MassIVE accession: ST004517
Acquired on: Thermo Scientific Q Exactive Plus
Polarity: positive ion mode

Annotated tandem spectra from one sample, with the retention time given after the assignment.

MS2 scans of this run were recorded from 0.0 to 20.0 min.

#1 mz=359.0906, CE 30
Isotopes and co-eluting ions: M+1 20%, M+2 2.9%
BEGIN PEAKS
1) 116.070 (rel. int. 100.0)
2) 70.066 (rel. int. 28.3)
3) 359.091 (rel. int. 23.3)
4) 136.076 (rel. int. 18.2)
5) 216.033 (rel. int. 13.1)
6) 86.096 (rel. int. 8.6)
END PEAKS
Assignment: C14H19N2O7S+; most likely C14H18N2O7S as [M+H]+. No structure assigned. Eluted at 3.9 min.
Chance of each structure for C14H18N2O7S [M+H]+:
- NC(Cc1ccc(OS(=O)(=O)O)cc1)C(=O)N1CCCC1C(=O)O (in silico), p=21%
- other, p=79%
Annotated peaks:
- 359.091: precursor
- 216.033: C8H10NO4S+
- 136.076: C8H10NO+
- 116.070: C5H10NO2+
- 86.096: C5H12N+
- 70.066: C4H8N+

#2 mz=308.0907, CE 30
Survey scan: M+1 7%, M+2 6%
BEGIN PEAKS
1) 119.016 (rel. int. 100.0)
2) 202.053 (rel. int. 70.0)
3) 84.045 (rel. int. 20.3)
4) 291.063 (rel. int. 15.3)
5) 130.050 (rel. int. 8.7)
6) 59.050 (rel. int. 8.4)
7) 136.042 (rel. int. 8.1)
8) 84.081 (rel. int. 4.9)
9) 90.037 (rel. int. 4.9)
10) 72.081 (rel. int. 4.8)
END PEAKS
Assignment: C10H18N3O6S+; most likely C10H17N3O6S as [M+H]+. No structure assigned. Eluted at 2.7 min.
Chance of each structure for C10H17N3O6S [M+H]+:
- CSCC(NC(=O)CCC(NC(N)=O)C(=O)O)C(=O)O (in silico), p=15%
- other, p=85%
Annotated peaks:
- 291.063: C10H15N2O6S+ (NH3 lost)
- 202.053: C8H12NO3S+
- 136.042: C4H10NO2S+
- 130.050: C5H8NO3+
- 119.016: C4H7O2S+
- 90.037: C3H8NS+
- 84.081: C5H10N+
- 84.045: C4H6NO+
- 72.081: C4H10N+
- 59.050: C3H7O+

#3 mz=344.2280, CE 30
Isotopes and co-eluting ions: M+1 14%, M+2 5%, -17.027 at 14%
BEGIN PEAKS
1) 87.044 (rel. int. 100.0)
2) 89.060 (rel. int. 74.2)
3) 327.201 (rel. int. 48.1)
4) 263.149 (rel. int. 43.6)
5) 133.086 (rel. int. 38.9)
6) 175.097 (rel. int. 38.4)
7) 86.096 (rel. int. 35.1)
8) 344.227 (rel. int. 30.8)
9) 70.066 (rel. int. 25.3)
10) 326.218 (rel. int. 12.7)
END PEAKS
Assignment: Ion formula C14H34NO8+; adduct and structure open. Class: Organooxygen compounds. Eluted at 4.7 min.
Annotated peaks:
- 344.227: precursor
- 327.201: C14H31O8+ (NH3 lost)
- 326.218: C14H32NO7+ (H2O lost)
- 263.149: C12H23O6+ (C2H11NO2 lost)
- 175.097: C8H15O4+
- 89.060: C4H9O2+
- 87.044: C4H7O2+

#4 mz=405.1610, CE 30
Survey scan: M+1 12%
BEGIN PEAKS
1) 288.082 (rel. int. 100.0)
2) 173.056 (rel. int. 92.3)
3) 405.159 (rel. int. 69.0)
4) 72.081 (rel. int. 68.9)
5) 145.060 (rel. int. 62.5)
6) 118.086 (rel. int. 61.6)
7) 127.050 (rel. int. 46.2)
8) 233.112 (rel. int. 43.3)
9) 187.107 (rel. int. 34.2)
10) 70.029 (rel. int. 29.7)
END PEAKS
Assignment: C15H25N4O9+; most likely C15H24N4O9 as [M+H]+. No structure assigned. Eluted at 1.9 min.
Chance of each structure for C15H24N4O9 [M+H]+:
- CC(C)C(NC(=O)C(CC(=O)O)NC(=O)CNC(=O)C(N)CC(=O)O)C(=O)O (in silico), p=8%
- CC(C)C(NC(=O)C(CC(=O)O)NC(=O)C(CC(=O)O)NC(=O)CN)C(=O)O (in silico), p=3%
- other, p=89%
Annotated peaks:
- 405.159: precursor
- 288.082: C10H14N3O7+
- 233.112: C9H17N2O5+
- 187.107: C8H15N2O3+
- 173.056: C6H9N2O4+
- 145.060: C5H9N2O3+
- 127.050: C5H7N2O2+
- 118.086: C5H12NO2+
- 72.081: C4H10N+
- 70.029: C3H4NO+

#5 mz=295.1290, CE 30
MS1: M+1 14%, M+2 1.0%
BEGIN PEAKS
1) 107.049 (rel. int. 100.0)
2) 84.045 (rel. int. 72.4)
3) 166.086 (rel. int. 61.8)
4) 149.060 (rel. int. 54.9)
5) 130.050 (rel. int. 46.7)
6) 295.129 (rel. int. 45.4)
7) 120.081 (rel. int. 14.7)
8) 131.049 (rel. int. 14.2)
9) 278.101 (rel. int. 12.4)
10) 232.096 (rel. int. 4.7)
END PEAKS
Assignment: C14H19N2O5+; most likely C14H18N2O5 as [M+H]+. No structure assigned. Eluted at 4.1 min.
Chance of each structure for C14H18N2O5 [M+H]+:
- NC(CCC(=O)NC(CC(=O)O)c1ccccc1)C(=O)O, p=62%
- Glutamylphenylalanine, NC(CCC(=O)NC(Cc1ccccc1)C(=O)O)C(=O)O, p=8%
- other, p=30%
Annotated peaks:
- 295.129: precursor
- 278.101: C14H16NO5+ (NH3 lost)
- 232.096: C13H14NO3+ (CH5NO2 lost)
- 166.086: C9H12NO2+
- 149.060: C9H9O2+
- 131.049: C9H7O+
- 130.050: C5H8NO3+
- 120.081: C8H10N+
- 107.049: C7H7O+
- 84.045: C4H6NO+

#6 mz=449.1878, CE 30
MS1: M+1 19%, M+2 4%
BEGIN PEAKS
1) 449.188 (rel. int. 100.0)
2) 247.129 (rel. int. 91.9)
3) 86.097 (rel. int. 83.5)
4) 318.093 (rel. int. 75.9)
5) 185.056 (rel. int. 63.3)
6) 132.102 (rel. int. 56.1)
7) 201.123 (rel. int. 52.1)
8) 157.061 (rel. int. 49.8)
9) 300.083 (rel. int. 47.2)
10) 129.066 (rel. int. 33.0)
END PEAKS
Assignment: C17H29N4O10+; most likely C17H28N4O10 as [M+H]+. No structure assigned. Eluted at 4.1 min.
Annotated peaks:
- 449.188: precursor
- 318.093: C11H16N3O8+
- 300.083: C11H14N3O7+
- 247.129: C10H19N2O5+
- 201.123: C9H17N2O3+
- 185.056: C7H9N2O4+
- 157.061: C6H9N2O3+
- 132.102: C6H14NO2+
- 129.066: C5H9N2O2+
- 86.097: C5H12N+

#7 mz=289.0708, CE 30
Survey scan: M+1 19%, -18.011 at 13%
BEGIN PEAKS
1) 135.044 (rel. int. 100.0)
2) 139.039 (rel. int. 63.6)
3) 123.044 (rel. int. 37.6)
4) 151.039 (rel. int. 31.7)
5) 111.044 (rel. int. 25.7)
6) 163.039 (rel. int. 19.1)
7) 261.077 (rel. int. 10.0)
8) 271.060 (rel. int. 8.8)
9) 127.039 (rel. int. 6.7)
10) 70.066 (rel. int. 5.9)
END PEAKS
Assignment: Ion formula C15H13O6+; adduct and structure open. Eluted at 4.7 min.
Annotated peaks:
- 271.060: C15H11O5+ (H2O lost)
- 261.077: C14H13O5+ (CO lost)
- 163.039: C9H7O3+
- 151.039: C8H7O3+
- 139.039: C7H7O3+
- 135.044: C8H7O2+
- 127.039: C6H7O3+
- 123.044: C7H7O2+
- 111.044: C6H7O2+

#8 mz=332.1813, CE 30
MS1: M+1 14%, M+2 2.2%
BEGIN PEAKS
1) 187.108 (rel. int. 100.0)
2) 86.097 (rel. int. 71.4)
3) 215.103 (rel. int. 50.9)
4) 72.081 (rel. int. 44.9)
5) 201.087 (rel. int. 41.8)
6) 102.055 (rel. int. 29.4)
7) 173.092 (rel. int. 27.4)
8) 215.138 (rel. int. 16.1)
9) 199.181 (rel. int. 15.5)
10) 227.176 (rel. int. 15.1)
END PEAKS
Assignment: C14H26N3O6+; most likely C14H25N3O6 as [M+H]+. No structure assigned. Eluted at 4.6 min.
Chance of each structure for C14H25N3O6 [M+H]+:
- Asp-Val-Val, CC(C)C(NC(=O)C(NC(=O)C(N)CC(=O)O)C(C)C)C(=O)O, p=15%
- other, p=85%
Annotated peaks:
- 227.176: C12H23N2O2+
- 215.138: C10H19N2O3+
- 215.103: C9H15N2O4+
- 201.087: C8H13N2O4+
- 199.181: C11H23N2O+
- 187.108: C8H15N2O3+
- 173.092: C7H13N2O3+
- 102.055: C4H8NO2+
- 86.097: C5H12N+
- 72.081: C4H10N+

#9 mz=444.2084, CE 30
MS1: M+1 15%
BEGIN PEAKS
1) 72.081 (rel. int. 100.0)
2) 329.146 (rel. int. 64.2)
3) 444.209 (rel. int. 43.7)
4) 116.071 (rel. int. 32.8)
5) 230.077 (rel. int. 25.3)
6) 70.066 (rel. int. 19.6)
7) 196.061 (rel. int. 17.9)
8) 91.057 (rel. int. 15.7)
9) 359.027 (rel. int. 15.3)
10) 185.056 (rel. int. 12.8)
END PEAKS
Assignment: C18H30N5O8+; most likely C18H29N5O8 as [M+H]+. No structure assigned. Eluted at 1.8 min.
Chance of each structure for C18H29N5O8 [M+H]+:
- CC(C)C(N)C(=O)NC(CC(=O)O)C(=O)NC(CC(N)=O)C(=O)N1CCCC1C(=O)O (in silico), p=15%
- CC(C)C(N)C(=O)NC(CC(N)=O)C(=O)NC(CC(=O)O)C(=O)N1CCCC1C(=O)O (in silico), p=3%
- other, p=82%
Annotated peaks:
- 444.209: precursor
- 329.146: C13H21N4O6+
- 230.077: C8H12N3O5+
- 185.056: C7H9N2O4+
- 116.071: C5H10NO2+
- 72.081: C4H10N+
- 70.066: C4H8N+

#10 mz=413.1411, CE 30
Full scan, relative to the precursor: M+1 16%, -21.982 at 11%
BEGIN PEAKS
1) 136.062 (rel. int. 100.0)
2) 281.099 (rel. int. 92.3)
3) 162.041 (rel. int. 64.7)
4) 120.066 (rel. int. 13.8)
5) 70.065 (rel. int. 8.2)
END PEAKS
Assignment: Level 3: C15H20N6O8 | [M+H]+ | N6-Threonylcarbamoyladenosine or isomer | C(=O)(Nc1ncnc2c1ncn2C1OC(CO)C(O)C1O)NC(C(=O)O)C(C)O. Eluted at 4.9 min.
Annotated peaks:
- 281.099: C10H13N6O4+
- 162.041: C6H4N5O+
- 136.062: C5H6N5+
- 120.066: C4H10NO3+

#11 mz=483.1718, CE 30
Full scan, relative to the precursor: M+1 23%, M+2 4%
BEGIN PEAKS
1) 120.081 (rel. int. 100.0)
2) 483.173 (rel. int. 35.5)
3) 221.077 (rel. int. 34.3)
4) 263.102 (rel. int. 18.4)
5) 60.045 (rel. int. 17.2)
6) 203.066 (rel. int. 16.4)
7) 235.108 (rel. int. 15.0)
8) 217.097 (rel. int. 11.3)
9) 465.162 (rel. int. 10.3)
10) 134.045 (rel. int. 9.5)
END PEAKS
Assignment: C20H27N4O10+; most likely C20H26N4O10 as [M+H]+. No structure assigned. Class: Polypeptides. Eluted at 3.8 min.
Chance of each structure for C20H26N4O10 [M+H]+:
- NC(Cc1ccccc1)C(=O)NC(CC(=O)O)C(=O)NC(CO)C(=O)NC(CC(=O)O)C(=O)O (in silico), p=17%
- other, p=83%
Annotated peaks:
- 483.173: precursor
- 465.162: C20H25N4O9+ (H2O lost)
- 263.102: C13H15N2O4+
- 235.108: C12H15N2O3+
- 221.077: C7H13N2O6+
- 217.097: C12H13N2O2+
- 203.066: C7H11N2O5+
- 134.045: C4H8NO4+
- 120.081: C8H10N+
- 60.045: C2H6NO+

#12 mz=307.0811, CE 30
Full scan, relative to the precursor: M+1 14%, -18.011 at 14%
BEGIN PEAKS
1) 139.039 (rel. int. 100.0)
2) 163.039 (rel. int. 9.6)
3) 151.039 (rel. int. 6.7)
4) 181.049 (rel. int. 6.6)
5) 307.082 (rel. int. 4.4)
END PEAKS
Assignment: [M+H]+, C15H14O7, c12cc(O)cc(O)c1CC(O)C(c1cc(O)c(O)c(O)c1)O2, Epigallocatechin [level 2]. Eluted at 3.7 min.
Annotated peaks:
- 307.082: precursor
- 181.049: C9H9O4+
- 163.039: C9H7O3+
- 151.039: C8H7O3+
- 139.039: C7H7O3+

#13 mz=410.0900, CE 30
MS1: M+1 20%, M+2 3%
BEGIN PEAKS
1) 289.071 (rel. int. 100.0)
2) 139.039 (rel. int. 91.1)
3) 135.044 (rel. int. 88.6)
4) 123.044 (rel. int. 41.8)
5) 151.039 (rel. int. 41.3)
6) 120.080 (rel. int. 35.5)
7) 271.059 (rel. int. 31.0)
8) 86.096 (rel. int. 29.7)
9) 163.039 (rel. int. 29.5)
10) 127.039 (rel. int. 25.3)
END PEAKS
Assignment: C18H20NO8S+; most likely C18H19NO8S as [M+H]+. No structure assigned. Eluted at 4.7 min.
Chance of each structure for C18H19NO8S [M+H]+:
- NC(CSC1c2c(O)cc(O)cc2OC(c2ccc(O)c(O)c2)C1O)C(=O)O, p=46%
- other, p=54%
Annotated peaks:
- 289.071: C15H13O6+
- 271.059: C15H11O5+
- 163.039: C9H7O3+
- 151.039: C8H7O3+
- 139.039: C7H7O3+
- 135.044: C8H7O2+
- 127.039: C6H7O3+
- 123.044: C7H7O2+
- 120.080: C8H10N+
- 86.096: C5H12N+

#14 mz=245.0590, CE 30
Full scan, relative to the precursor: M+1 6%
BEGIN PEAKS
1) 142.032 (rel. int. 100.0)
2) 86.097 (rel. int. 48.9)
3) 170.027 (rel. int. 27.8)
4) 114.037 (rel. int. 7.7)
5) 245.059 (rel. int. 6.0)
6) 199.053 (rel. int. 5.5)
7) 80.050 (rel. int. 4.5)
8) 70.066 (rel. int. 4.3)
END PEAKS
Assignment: C9H13N2O4S+; most likely C9H12N2O4S as [M+H]+. No structure assigned. Class: Carboxylic acids and derivatives. Eluted at 4.6 min.
Chance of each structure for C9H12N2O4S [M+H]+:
- O=C(O)CNC(=O)C1CSC2CCC(=O)N21 (in silico), p=13%
- Cc1sc(=O)n(CC(=O)NCC(=O)O)c1C, p=6%
- other, p=81%
Annotated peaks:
- 245.059: precursor
- 199.053: C8H11N2O2S+ (CH2O2 lost)
- 170.027: C7H8NO2S+ (C2H5NO2 lost)
- 142.032: C6H8NOS+
- 114.037: C5H8NS+
- 80.050: C5H6N+
- 70.066: C4H8N+

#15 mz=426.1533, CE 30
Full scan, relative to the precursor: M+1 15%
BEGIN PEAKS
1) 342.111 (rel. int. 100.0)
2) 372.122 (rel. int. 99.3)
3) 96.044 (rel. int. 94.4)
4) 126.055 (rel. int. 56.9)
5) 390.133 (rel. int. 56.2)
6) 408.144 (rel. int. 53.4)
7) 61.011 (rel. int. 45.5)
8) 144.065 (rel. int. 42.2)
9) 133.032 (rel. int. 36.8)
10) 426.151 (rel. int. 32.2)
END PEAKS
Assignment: C15H28N3O9S+; most likely C15H27N3O9S as [M+H]+. No structure assigned. Eluted at 1.7 min.
Annotated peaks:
- 426.151: precursor
- 408.144: C15H26N3O8S+ (H2O lost)
- 390.133: C15H24N3O7S+ (2 H2O lost)
- 372.122: C15H22N3O6S+ (3 H2O lost)
- 342.111: C14H20N3O5S+ (CH8O4 lost)
- 144.065: C6H10NO3+
- 133.032: C5H9O2S+
- 126.055: C6H8NO2+
- 96.044: C5H6NO+
- 61.011: C2H5S+

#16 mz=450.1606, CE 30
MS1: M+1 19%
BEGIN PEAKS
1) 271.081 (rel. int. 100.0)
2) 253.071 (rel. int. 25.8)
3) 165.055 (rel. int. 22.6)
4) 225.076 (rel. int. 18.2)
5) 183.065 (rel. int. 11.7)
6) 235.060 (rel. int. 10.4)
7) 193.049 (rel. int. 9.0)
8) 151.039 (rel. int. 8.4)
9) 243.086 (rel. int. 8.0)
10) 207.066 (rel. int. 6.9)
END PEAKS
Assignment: Ion formula C18H28NO12+; adduct and structure open. Eluted at 4.3 min.
Annotated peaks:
- 271.081: C12H15O7+
- 253.071: C12H13O6+
- 243.086: C11H15O6+
- 235.060: C12H11O5+
- 225.076: C11H13O5+
- 207.066: C11H11O4+
- 193.049: C10H9O4+
- 183.065: C9H11O4+
- 165.055: C9H9O3+
- 151.039: C8H7O3+

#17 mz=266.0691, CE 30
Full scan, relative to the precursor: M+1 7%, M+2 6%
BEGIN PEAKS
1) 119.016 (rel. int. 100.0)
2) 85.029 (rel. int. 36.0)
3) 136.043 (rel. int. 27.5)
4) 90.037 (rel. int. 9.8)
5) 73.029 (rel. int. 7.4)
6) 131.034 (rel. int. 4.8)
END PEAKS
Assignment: C9H16NO6S+ fits the precursor and fragments; [M+H]+ of C9H15NO6S. Structure not assigned. Eluted at 3.3 min.
Annotated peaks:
- 136.043: C4H10NO2S+
- 131.034: C5H7O4+
- 119.016: C4H7O2S+
- 90.037: C3H8NS+
- 85.029: C4H5O2+
- 73.029: C3H5O2+

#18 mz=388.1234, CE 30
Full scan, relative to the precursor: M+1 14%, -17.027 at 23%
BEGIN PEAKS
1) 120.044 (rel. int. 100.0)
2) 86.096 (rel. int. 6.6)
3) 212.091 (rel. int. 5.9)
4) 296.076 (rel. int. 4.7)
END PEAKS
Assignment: Ion formula C16H22NO10+; adduct and structure open. Class: Organooxygen compounds. Eluted at 4.3 min.
Annotated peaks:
- 296.076: C13H14NO7+ (C3H8O3 lost)
- 212.091: C10H14NO4+
- 120.044: C7H6NO+
- 86.096: C5H12N+

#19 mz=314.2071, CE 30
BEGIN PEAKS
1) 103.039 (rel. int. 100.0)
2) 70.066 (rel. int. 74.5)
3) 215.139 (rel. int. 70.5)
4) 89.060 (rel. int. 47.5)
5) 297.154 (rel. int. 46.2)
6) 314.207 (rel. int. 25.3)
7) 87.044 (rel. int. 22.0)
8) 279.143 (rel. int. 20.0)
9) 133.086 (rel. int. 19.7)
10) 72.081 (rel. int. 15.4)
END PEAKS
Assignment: C15H28N3O4+; most likely C15H27N3O4 as [M+H]+. No structure assigned. Eluted at 4.7 min.
Annotated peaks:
- 314.207: precursor
- 215.139: C10H19N2O3+ (C5H9NO lost)
- 103.039: C4H7O3+
- 87.044: C4H7O2+
- 72.081: C4H10N+
- 70.066: C4H8N+

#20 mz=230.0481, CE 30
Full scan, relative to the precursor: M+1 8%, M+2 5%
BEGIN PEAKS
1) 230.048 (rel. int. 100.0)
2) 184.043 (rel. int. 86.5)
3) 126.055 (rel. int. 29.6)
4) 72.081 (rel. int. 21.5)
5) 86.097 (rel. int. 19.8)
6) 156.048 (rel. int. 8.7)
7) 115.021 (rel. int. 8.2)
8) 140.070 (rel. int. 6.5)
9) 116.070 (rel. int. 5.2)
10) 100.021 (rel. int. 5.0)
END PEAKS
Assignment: Ion formula C9H12NO4S+; adduct and structure open. Eluted at 3.3 min.
Annotated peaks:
- 230.048: precursor
- 184.043: C8H10NO2S+ (CH2O2 lost)
- 156.048: C7H10NOS+ (C2H2O3 lost)
- 140.070: C7H10NO2+ (C2H2O2S lost)
- 126.055: C6H8NO2+
- 116.070: C5H10NO2+
- 115.021: C5H7OS+
- 100.021: C4H6NS+

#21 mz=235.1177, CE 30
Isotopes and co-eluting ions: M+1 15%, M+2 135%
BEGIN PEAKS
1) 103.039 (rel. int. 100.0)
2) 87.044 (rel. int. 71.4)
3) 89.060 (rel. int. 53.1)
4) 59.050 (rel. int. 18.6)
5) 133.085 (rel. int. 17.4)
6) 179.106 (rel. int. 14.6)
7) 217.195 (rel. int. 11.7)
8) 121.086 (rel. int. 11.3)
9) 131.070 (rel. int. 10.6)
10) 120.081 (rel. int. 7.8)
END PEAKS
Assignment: Ion formula C10H19O6+; adduct and structure open. Eluted at 4.1 min.
Chance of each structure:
- O=C1COCCOCCOCCOCCO1 as [M+H]+ (in silico), p=12%
- O=C(CO)OCCOCCOCCOCCO as [M+H-H2O]+, p=5%
- other, p=83%
Annotated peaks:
- 131.070: C6H11O3+
- 121.086: C5H13O3+
- 103.039: C4H7O3+
- 89.060: C4H9O2+
- 87.044: C4H7O2+
- 59.050: C3H7O+

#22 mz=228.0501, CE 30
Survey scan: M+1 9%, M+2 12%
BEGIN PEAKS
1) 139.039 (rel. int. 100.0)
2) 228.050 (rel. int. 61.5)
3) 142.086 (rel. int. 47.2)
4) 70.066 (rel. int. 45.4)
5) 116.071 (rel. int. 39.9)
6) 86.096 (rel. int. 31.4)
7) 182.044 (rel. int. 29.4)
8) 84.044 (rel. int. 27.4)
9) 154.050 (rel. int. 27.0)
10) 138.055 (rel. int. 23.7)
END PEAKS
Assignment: Ion formula C9H10NO6+; adduct and structure open. Eluted at 1.8 min.
Annotated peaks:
- 228.050: precursor
- 182.044: C8H8NO4+ (CH2O2 lost)
- 154.050: C7H8NO3+ (C2H2O3 lost)
- 139.039: C7H7O3+ (C2H3NO3 lost)
- 138.055: C7H8NO2+ (C2H2O4 lost)
- 84.044: C4H6NO+

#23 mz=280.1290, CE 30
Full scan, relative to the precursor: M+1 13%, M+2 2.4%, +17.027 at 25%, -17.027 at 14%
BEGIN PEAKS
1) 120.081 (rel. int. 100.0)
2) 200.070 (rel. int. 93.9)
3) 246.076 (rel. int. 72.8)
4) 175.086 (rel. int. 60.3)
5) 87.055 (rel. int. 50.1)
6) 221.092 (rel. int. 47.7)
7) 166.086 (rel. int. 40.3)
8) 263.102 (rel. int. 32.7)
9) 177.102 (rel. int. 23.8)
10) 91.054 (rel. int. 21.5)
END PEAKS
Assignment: asparaginyl-phenylalanine, C13H17N3O4, [M+H]+, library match (level 2). SMILES NC(=O)CC(N)C(=O)NC(Cc1ccccc1)C(=O)O. Eluted at 4.4 min.
Annotated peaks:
- 263.102: C13H15N2O4+ (NH3 lost)
- 221.092: C11H13N2O3+ (C2H5NO lost)
- 200.070: C12H10NO2+ (CH8N2O2 lost)
- 177.102: C10H13N2O+
- 175.086: C10H11N2O+
- 166.086: C9H12NO2+
- 120.081: C8H10N+ phenylalanine immonium
- 91.054: C7H7+ benzyl/tropylium
- 87.055: C3H7N2O+

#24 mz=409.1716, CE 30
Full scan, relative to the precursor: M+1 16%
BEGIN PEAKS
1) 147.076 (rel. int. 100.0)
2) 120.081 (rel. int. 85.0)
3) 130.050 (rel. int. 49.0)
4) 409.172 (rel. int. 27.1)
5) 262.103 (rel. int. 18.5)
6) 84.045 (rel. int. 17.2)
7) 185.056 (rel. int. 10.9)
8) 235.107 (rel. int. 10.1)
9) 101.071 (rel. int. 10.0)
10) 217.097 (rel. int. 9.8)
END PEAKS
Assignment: C18H25N4O7+; most likely C18H24N4O7 as [M+H]+. No structure assigned. Class: Polypeptides. Eluted at 3.7 min.
Chance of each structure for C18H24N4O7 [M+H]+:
- Phe-Asp-Gln, NC(=O)CCC(NC(=O)C(CC(=O)O)NC(=O)C(N)Cc1ccccc1)C(=O)O, p=56%
- other, p=44%
Annotated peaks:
- 409.172: precursor
- 262.103: C9H16N3O6+
- 235.107: C12H15N2O3+
- 217.097: C12H13N2O2+
- 185.056: C7H9N2O4+
- 147.076: C5H11N2O3+
- 130.050: C5H8NO3+
- 120.081: C8H10N+
- 101.071: C4H9N2O+
- 84.045: C4H6NO+

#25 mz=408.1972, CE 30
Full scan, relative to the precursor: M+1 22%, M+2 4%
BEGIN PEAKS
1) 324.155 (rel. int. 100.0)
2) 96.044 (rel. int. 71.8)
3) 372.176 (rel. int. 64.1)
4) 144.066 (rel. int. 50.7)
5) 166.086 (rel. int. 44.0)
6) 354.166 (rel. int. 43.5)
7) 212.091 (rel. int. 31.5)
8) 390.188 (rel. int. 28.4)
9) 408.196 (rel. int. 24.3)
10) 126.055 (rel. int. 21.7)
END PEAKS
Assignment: C16H30N3O9+; most likely C16H29N3O9 as [M+H]+. No structure assigned. Eluted at 3.2 min.
Annotated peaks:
- 408.196: precursor
- 390.188: C16H28N3O8+ (H2O lost)
- 372.176: C16H26N3O7+ (2 H2O lost)
- 354.166: C16H24N3O6+ (3 H2O lost)
- 324.155: C15H22N3O5+ (CH8O4 lost)
- 212.091: C10H14NO4+
- 166.086: C9H12NO2+
- 144.066: C6H10NO3+
- 126.055: C6H8NO2+
- 96.044: C5H6NO+

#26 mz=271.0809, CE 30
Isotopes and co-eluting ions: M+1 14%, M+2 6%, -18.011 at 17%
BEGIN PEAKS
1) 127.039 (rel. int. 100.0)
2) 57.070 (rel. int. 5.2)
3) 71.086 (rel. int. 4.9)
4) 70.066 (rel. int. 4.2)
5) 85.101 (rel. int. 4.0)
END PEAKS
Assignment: Tentative composition C12H15O7+. Eluted at 3.7 min.
Annotated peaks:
- 127.039: C6H7O3+
- 71.086: C5H11+
- 57.070: C4H9+

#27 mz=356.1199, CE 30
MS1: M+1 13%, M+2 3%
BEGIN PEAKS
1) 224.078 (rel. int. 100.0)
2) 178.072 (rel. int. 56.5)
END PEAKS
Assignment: C13H18N5O7+; most likely C13H17N5O7 as [M+H]+. No structure assigned. Eluted at 4.0 min.
Chance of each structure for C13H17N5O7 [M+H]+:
- CC(Nc1nc(O)c2ncn(C3OC(CO)C(O)C3O)c2n1)C(=O)O, p=41%
- CC(C(=O)O)C12N=CN(C3OC(CO)C(O)C3O)C1=NC(=N)NC2=O, p=4%
- other, p=55%
Annotated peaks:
- 224.078: C8H10N5O3+
- 178.072: C7H8N5O+

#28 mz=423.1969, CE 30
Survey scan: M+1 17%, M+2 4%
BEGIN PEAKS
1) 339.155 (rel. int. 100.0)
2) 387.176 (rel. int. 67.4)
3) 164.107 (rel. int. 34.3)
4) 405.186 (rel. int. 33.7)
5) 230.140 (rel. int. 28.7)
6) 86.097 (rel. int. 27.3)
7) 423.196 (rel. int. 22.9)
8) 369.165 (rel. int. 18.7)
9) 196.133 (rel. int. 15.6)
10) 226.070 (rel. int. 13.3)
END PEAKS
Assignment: C17H31N2O10+; most likely C17H30N2O10 as [M+H]+. No structure assigned. Class: Carboxylic acids and derivatives. Eluted at 2.0 min.
Chance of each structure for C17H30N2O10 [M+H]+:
- CC(C)CC(NCC(=O)C(O)C(O)C(O)CO)C(=O)NC(CCC(=O)O)C(=O)O (in silico), p=14%
- N-Fructosyl isoleucylglutamate, CCC(C)C(NCC1(O)OCC(O)C(O)C1O)C(=O)NC(CCC(=O)O)C(=O)O, p=5%
- CCC(C)C(NCC(=O)C(O)C(O)C(O)CO)C(=O)NC(CCC(=O)O)C(=O)O (in silico), p=3%
- other, p=78%
Annotated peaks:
- 423.196: precursor
- 405.186: C17H29N2O9+ (H2O lost)
- 387.176: C17H27N2O8+ (2 H2O lost)
- 369.165: C17H25N2O7+ (3 H2O lost)
- 339.155: C16H23N2O6+ (CH8O4 lost)
- 226.070: C10H12NO5+
- 196.133: C11H18NO2+
- 164.107: C10H14NO+
- 86.097: C5H12N+

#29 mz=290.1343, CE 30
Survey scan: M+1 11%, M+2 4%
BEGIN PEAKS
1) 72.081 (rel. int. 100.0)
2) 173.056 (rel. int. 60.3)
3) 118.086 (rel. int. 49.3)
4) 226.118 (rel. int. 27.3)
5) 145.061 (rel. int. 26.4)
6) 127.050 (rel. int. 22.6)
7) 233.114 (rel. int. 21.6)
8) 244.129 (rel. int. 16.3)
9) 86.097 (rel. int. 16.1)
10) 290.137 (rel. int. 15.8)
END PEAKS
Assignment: C11H20N3O6+; most likely C11H19N3O6 as [M+H]+. No structure assigned. Eluted at 1.8 min.
Chance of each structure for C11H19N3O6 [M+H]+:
- Asp-Gly-Val, CC(C)C(NC(=O)CNC(=O)C(N)CC(=O)O)C(=O)O, p=14%
- CC(C)C(NC(=O)CNC(=O)CC(N)C(=O)O)C(=O)O (in silico), p=4%
- other, p=82%
Annotated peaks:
- 290.137: precursor
- 244.129: C10H18N3O4+ (CH2O2 lost)
- 233.114: C9H17N2O5+ (C2H3NO lost)
- 226.118: C10H16N3O3+ (CH2O2 + H2O lost)
- 173.056: C6H9N2O4+
- 145.061: C5H9N2O3+
- 127.050: C5H7N2O2+
- 118.086: C5H12NO2+
- 86.097: C5H12N+
- 72.081: C4H10N+

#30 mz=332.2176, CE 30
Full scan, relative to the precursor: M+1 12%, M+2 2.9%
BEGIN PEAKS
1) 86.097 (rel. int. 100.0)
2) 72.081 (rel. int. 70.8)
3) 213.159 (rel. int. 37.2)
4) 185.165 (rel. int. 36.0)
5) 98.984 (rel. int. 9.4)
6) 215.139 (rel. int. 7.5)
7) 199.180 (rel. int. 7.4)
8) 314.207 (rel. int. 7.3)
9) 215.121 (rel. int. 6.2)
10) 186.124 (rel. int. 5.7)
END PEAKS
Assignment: C15H30N3O5+; most likely C15H29N3O5 as [M+H]+. No structure assigned. Eluted at 4.3 min.
Chance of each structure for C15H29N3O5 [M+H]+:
- Leu-Val-Thr, CC(C)CC(N)C(=O)NC(C(=O)NC(C(=O)O)C(C)O)C(C)C, p=9%
- Ile-Val-Thr, CCC(C)C(N)C(=O)NC(C(=O)NC(C(=O)O)C(C)O)C(C)C, p=3%
- other, p=88%
Annotated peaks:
- 314.207: C15H28N3O4+ (H2O lost)
- 215.139: C10H19N2O3+
- 213.159: C11H21N2O2+
- 199.180: C11H23N2O+
- 186.124: C8H16N3O2+
- 185.165: C10H21N2O+
- 86.097: C5H12N+
- 72.081: C4H10N+

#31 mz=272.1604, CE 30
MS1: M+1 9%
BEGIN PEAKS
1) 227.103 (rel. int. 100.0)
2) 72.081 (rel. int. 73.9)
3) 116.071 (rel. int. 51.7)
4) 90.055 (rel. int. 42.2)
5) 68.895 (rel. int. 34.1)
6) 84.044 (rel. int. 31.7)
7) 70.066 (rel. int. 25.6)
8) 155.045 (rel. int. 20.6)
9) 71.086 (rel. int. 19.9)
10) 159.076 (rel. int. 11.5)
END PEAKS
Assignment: Tentative composition C12H22N3O4+. Eluted at 3.1 min.
Annotated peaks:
- 227.103: C10H15N2O4+ (C2H7N lost)
- 159.076: C6H11N2O3+
- 155.045: C6H7N2O3+
- 116.071: C5H10NO2+
- 90.055: C3H8NO2+
- 84.044: C4H6NO+
- 72.081: C4H10N+
- 71.086: C5H11+
- 70.066: C4H8N+

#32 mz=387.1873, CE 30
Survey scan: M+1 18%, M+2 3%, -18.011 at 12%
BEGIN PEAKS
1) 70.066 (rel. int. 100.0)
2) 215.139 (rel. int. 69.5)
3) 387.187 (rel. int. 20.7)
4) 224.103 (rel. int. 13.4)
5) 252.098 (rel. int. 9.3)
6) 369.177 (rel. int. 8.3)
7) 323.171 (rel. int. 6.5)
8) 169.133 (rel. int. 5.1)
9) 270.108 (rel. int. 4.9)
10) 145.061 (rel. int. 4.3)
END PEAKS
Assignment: C16H27N4O7+; most likely C16H26N4O7 as [M+H]+. No structure assigned. Eluted at 4.0 min.
Chance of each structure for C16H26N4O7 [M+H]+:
- CC(C)C(NC(=O)C1CCCN1C(=O)CNC(=O)C(N)CC(=O)O)C(=O)O (in silico), p=19%
- other, p=81%
Annotated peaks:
- 387.187: precursor
- 369.177: C16H25N4O6+ (H2O lost)
- 323.171: C15H23N4O4+ (CH2O2 + H2O lost)
- 270.108: C11H16N3O5+
- 252.098: C11H14N3O4+
- 224.103: C10H14N3O3+
- 215.139: C10H19N2O3+
- 169.133: C9H17N2O+
- 145.061: C5H9N2O3+
- 70.066: C4H8N+

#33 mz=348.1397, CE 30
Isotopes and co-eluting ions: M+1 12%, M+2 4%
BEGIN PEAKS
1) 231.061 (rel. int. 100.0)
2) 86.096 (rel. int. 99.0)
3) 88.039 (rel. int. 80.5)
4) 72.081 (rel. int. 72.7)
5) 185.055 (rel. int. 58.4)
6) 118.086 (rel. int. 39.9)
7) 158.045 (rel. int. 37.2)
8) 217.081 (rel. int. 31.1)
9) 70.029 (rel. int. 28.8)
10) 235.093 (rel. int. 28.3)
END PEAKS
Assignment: C13H22N3O8+; most likely C13H21N3O8 as [M+H]+. No structure assigned. Eluted at 1.8 min.
Chance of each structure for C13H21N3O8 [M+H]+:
- Asp-Asp-Val, CC(C)C(NC(=O)C(CC(=O)O)NC(=O)C(N)CC(=O)O)C(=O)O, p=47%
- other, p=53%
Annotated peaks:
- 235.093: C8H15N2O6+
- 231.061: C8H11N2O6+
- 217.081: C8H13N2O5+
- 185.055: C7H9N2O4+
- 158.045: C6H8NO4+
- 118.086: C5H12NO2+
- 88.039: C3H6NO2+
- 86.096: C5H12N+
- 72.081: C4H10N+
- 70.029: C3H4NO+

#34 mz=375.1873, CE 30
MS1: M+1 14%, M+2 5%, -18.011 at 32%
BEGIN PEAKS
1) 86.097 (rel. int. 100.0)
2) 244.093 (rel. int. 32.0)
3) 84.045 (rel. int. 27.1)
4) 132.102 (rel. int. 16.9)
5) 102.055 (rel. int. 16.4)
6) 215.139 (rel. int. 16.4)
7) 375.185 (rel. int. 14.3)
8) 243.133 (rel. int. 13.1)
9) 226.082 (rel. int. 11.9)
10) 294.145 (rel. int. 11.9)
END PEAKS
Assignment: C15H27N4O7+; most likely C15H26N4O7 as [M+H]+. No structure assigned. Eluted at 4.3 min.
Annotated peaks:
- 375.185: precursor
- 294.145: C14H20N3O4+ (CH7NO3 lost)
- 244.093: C9H14N3O5+
- 243.133: C11H19N2O4+
- 226.082: C9H12N3O4+
- 215.139: C10H19N2O3+
- 132.102: C6H14NO2+
- 102.055: C4H8NO2+
- 86.097: C5H12N+
- 84.045: C4H6NO+

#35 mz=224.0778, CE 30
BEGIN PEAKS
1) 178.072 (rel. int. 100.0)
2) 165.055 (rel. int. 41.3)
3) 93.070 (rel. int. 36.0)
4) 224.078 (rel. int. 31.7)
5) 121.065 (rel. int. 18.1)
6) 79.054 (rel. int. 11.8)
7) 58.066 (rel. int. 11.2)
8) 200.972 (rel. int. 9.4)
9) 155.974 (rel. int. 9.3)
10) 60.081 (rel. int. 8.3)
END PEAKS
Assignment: C8H10N5O3+; most likely C8H9N5O3 as [M+H]+. No structure assigned. Eluted at 2.0 min.
Chance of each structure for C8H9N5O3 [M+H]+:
- 2-[(6-oxo-1,7-dihydropurin-2-yl)amino]propanoic acid, CC(Nc1nc2nc[nH]c2c(=O)[nH]1)C(=O)O, p=49%
- N2-Carboxyethyl-guanine, O=C(O)CCNc1nc2nc[nH]c2c(=O)[nH]1, p=8%
- other, p=43%
Annotated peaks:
- 224.078: precursor
- 178.072: C7H8N5O+ (CH2O2 lost)

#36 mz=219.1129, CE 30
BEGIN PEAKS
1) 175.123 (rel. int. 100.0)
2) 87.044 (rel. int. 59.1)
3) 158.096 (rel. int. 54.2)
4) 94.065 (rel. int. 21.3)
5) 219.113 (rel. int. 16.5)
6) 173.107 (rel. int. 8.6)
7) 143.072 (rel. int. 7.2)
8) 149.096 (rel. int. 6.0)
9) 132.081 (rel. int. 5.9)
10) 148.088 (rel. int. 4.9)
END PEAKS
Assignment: Ion formula C12H15N2O2+; adduct and structure open. Eluted at 4.1 min.
Annotated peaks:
- 219.113: precursor
- 175.123: C11H15N2+ (CO2 lost)
- 173.107: C11H13N2+ (CH2O2 lost)
- 158.096: C11H12N+ (CH3NO2 lost)
- 149.096: C10H13O+ (C2H2N2O lost)
- 132.081: C9H10N+ (C3H5NO2 lost)
- 94.065: C6H8N+
- 87.044: C4H7O2+
